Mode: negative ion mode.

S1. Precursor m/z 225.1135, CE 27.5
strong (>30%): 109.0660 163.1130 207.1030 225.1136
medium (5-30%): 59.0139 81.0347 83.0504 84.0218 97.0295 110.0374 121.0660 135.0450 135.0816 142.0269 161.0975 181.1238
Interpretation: Ion C12H17O4-, likely [M-H]- of C12H18O4; structure open. Confidence 0.94.
Chance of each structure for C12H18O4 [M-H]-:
- 7-(2-hydroxy-5-oxocyclopenten-1-yl)heptanoic acid, O=C(O)CCCCCCC1=C(O)CCC1=O: 0.16
- 6-(2-formyl-5-oxocyclopentyl)hexanoic acid, O=CC1CCC(=O)C1CCCCCC(=O)O: 0.07
- 7-(4-hydroxy-5-oxocyclopenten-1-yl)heptanoic acid, O=C(O)CCCCCCC1=CCC(O)C1=O: 0.03
- none of these: 0.74

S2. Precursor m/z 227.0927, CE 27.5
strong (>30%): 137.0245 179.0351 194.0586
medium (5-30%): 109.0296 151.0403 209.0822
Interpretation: Ion C11H15O5-, likely [M-H]- of C11H16O5; structure open. Class: Phenols. Confidence 0.99.

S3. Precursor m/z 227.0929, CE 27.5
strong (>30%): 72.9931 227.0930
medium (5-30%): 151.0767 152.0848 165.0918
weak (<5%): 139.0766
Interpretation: Ion C11H15O5-, likely [M-H]- of C11H16O5; structure open. Confidence 0.99.
Chance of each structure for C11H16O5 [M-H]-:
- CC1=CC(=O)CC(C)(C)C1(O)C(O)C(=O)O (in silico): 0.15
- none of these: 0.85

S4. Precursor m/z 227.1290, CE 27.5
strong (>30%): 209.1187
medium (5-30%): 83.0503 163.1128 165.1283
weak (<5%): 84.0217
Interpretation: Ion C12H19O4-, likely [M-H]- of C12H20O4; structure open. Confidence 0.99.

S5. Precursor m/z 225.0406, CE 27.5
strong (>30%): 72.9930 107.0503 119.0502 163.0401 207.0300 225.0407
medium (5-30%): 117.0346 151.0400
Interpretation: Ion C10H9O6-, likely [M-H]- of C10H10O6; structure open. Confidence 1.00.
Chance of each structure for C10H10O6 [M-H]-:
- 4-(2-carboxy-2-hydroxyethyl)-3-hydroxybenzoic acid, O=C(O)c1ccc(CC(O)C(=O)O)c(O)c1: 0.50
- none of these: 0.50

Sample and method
Study organism: Crataegus pinnatifida
Mass spectrometer: Q Exactive
Study: Reference metabolome of Crataegus pinnatifida, several tissues, redundant spectra removed
